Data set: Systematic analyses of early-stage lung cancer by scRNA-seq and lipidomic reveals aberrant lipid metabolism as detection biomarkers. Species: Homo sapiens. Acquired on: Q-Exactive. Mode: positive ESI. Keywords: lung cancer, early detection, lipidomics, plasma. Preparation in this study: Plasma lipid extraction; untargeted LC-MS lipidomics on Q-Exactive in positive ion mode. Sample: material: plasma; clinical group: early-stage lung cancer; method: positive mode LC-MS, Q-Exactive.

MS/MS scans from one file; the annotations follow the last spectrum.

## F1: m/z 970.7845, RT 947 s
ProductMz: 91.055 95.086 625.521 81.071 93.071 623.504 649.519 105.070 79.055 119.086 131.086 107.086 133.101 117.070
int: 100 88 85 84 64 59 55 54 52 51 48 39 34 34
label: [C7H7+] [C7H11+] [C41H69O4+] [C6H9+] [C7H9+] [C41H67O4+] [C43H69O4+] [C8H9+] [C6H7+] [C9H11+] [C10H11+] [C8H11+] [C10H13+] [C9H9+]
## F2: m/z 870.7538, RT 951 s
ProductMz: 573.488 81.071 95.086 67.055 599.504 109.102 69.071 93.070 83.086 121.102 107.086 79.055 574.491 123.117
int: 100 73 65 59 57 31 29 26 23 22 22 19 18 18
label: [C37H65O4+] [C6H9+] [C7H11+] [C5H7+] [C39H67O4+] [C8H13+] [C5H9+] [C7H9+] [C6H11+] [C9H13+] [C8H11+] [C6H7+] - [C9H15+]
## F3: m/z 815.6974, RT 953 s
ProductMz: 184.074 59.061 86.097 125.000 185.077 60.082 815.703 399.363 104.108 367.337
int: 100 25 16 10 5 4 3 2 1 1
label: [C5H15NO4P+] [C2H7N2+] [C5H12N+] [C2H6O4P+] - - [C47H96N2O6P+ precursor] - - -
## F4: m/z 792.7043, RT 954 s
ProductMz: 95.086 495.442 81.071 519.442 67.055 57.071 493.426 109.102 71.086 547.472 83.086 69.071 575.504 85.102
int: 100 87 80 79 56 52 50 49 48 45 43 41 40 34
label: [C7H11+] [C31H59O4+] [C6H9+] [C33H59O4+] [C5H7+] [C4H9+] [C31H57O4+] [C8H13+] [C5H11+] [C35H63O4+] [C6H11+] [C5H9+] [C37H67O4+] [C6H13+]
## F5: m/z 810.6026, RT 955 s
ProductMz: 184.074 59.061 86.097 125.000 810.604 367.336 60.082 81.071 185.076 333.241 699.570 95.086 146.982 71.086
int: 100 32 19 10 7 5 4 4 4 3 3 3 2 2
label: [C5H15NO4P+] - [C5H12N+] [C2H6O4P+] [C46H85NO8P+ precursor] [C27H43+] [C3H10N+] - - - - - - -
## F6: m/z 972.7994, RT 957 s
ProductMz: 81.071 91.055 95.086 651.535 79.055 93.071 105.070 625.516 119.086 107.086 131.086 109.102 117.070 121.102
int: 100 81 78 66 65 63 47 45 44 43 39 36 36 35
label: [C6H9+] [C7H7+] [C7H11+] [C43H71O4+] [C6H7+] [C7H9+] [C8H9+] - [C9H11+] [C8H11+] [C10H11+] [C8H13+] [C9H9+] [C9H13+]
## F7: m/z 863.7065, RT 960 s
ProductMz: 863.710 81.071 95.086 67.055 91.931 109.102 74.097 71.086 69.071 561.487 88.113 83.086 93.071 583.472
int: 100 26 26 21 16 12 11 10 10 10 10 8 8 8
label: [C54H96NaO6+ precursor] [C6H9+] [C7H11+] [C5H7+] - [C8H13+] - [C5H11+] [C5H9+] - - [C6H11+] [C7H9+] -
## F8: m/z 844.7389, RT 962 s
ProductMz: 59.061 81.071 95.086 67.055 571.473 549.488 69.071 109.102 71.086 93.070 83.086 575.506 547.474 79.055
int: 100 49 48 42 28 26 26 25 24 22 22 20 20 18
label: - [C6H9+] [C7H11+] [C5H7+] [C37H63O4+] [C35H65O4+] [C5H9+] [C8H13+] [C5H11+] [C7H9+] [C6H11+] [C37H67O4+] [C35H63O4+] [C6H7+]
## F9: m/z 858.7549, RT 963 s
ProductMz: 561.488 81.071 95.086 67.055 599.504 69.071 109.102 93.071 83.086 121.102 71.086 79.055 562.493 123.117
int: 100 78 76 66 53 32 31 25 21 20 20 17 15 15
label: [C36H65O4+] [C6H9+] [C7H11+] [C5H7+] [C39H67O4+] [C5H9+] [C8H13+] [C7H9+] [C6H11+] [C9H13+] [C5H11+] [C6H7+] - [C9H15+]
## F10: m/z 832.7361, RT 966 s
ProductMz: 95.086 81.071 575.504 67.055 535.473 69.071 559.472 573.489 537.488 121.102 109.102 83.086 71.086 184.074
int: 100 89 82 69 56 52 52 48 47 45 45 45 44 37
label: [C7H11+] [C6H9+] [C37H67O4+] [C5H7+] [C34H63O4+] [C5H9+] [C36H63O4+] [C37H65O4+] [C34H65O4+] [C9H13+] [C8H13+] [C6H11+] [C5H11+] -
## F11: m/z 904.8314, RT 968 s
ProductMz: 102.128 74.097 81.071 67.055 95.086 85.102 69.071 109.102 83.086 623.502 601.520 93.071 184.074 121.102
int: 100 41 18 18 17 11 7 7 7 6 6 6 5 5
label: - - [C6H9+] [C5H7+] [C7H11+] [C6H13+] [C5H9+] [C8H13+] [C6H11+] - - [C7H9+] - [C9H13+]
## F12: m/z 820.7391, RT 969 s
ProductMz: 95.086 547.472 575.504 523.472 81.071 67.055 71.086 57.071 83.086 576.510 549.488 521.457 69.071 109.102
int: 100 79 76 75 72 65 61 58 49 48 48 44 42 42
label: [C7H11+] [C35H63O4+] [C37H67O4+] [C33H63O4+] [C6H9+] [C5H7+] [C5H11+] [C4H9+] [C6H11+] - [C35H65O4+] [C33H61O4+] [C5H9+] [C8H13+]
## F13: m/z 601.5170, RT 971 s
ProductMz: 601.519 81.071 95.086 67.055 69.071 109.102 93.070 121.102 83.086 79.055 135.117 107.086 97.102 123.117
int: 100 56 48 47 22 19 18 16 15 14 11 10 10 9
label: [C39H69O4+ precursor] [C6H9+] [C7H11+] [C5H7+] [C5H9+] [C8H13+] [C7H9+] [C9H13+] [C6H11+] [C6H7+] [C10H15+] [C8H11+] [C7H13+] [C9H15+]
## F14: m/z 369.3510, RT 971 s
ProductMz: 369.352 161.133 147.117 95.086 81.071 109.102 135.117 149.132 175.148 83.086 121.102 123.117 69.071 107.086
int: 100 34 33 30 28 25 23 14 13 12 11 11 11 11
label: [C27H45+ precursor] [C12H17+] [C11H15+] [C7H11+] [C6H9+] [C8H13+] [C10H15+] [C11H17+] [C13H19+] [C6H11+] [C9H13+] [C9H15+] [C5H9+] [C8H11+]
## F15: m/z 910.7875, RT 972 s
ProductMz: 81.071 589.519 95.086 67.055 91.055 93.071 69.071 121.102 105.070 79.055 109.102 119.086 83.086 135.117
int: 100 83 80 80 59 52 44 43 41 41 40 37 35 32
label: [C6H9+] [C38H69O4+] [C7H11+] [C5H7+] [C7H7+] [C7H9+] [C5H9+] [C9H13+] [C8H9+] [C6H7+] [C8H13+] [C9H11+] [C6H11+] [C10H15+]
## F16: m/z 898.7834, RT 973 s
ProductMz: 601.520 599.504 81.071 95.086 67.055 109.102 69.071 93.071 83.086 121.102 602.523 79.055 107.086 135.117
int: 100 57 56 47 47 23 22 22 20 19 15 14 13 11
label: [C39H69O4+] [C39H67O4+] [C6H9+] [C7H11+] [C5H7+] [C8H13+] [C5H9+] [C7H9+] [C6H11+] [C9H13+] - [C6H7+] [C8H11+] [C10H15+]
## F17: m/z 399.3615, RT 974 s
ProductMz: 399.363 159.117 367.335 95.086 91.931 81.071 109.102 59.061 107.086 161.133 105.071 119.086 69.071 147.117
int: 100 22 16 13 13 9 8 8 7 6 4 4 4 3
label: [C28H47O+ precursor] [C12H15+] [C27H43+ (loss of CH4O)] [C7H11+] - [C6H9+] [C8H13+] - [C8H11+] [C12H17+] [C8H9+] [C9H11+] [C5H9+] [C11H15+]
## F18: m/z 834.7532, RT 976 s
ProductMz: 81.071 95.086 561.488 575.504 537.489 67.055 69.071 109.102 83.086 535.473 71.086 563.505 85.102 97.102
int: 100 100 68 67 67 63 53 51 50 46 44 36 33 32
label: [C6H9+] [C7H11+] [C36H65O4+] [C37H67O4+] [C34H65O4+] [C5H7+] [C5H9+] [C8H13+] [C6H11+] [C34H63O4+] [C5H11+] [C36H67O4+] [C6H13+] [C7H13+]
## F19: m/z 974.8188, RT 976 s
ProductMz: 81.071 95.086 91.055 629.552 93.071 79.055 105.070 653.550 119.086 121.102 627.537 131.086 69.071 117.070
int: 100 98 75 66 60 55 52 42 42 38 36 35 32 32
label: [C6H9+] [C7H11+] [C7H7+] [C41H73O4+] [C7H9+] [C6H7+] [C8H9+] [C43H73O4+] [C9H11+] [C9H13+] [C41H71O4+] [C10H11+] [C5H9+] [C9H9+]
## F20: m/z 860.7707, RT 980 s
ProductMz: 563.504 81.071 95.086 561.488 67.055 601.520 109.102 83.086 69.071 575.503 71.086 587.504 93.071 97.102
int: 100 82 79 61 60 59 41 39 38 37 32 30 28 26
label: [C36H67O4+] [C6H9+] [C7H11+] [C36H65O4+] [C5H7+] [C39H69O4+] [C8H13+] [C6H11+] [C5H9+] [C37H67O4+] [C5H11+] [C38H67O4+] [C7H9+] [C7H13+]

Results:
F1 (970.7845): The ion is best explained as C63H104NO6+.
F2 (870.7538): Lipid: TG 52:5 (C55H96O6, [M+NH4]+).
F3 (815.6974): sphingomyelin; SM 42:1;O2; C47H95N2O6P; [M+H]+.
F4 (792.7043): triacylglycerol; TG 46:2; C49H90O6; [M+NH4]+.
F5 (810.6026): Ion C46H85NO8P+, likely [M+H]+ of C46H84NO8P; structure open. Likely class: Glycerophospholipids.
F6 (972.7994): Ion formula C63H106NO6+; adduct and structure open. Likely class: Glycerolipids.
F7 (863.7065): Best ion formula, uncertain: C54H96NaO6+.
F8 (844.7389): Lipid: TG 50:4 (C53H94O6, [M+NH4]+).
F9 (858.7549): triacylglycerol; TG 51:4; C54H96O6; [M+NH4]+.
F10 (832.7361): Level 4: C52H98NO6+.
F11 (904.8314): Ion formula C57H110NO6+; adduct and structure open. Likely class: Glycerolipids. Confidence 0.96.
F12 (820.7391): [M+NH4]+ of TG 48:2, C51H94O6 (rule-based lipid annotation). Only the total of carbons and double bonds is known.
F13 (601.5170): Ion C39H69O4+, likely [M+H-H2O]+ of C39H70O5; structure open. Likely class: Glycerolipids.
F14 (369.3510): Ion formula C27H45+; adduct and structure open. Likely class: Steroids and steroid derivatives. Confidence 1.00.
F15 (910.7875): Ion formula C58H104NO6+; adduct and structure open. Likely class: Glycerolipids.
F16 (898.7834): [M+NH4]+ of TG 54:5, C57H100O6 (rule-based lipid annotation).
F17 (399.3615): Ion formula C28H47O+; adduct and structure open. Likely class: Steroids and steroid derivatives. Confidence 0.99.
F18 (834.7532): Lipid: TG 49:2 (C52H96O6, [M+NH4]+).
F19 (974.8188): Ion formula C63H108NO6+; adduct and structure open. Likely class: Glycerolipids. Confidence 1.00.
F20 (860.7707): Level 3: TG 51:3 | C54H98O6 | [M+NH4]+.
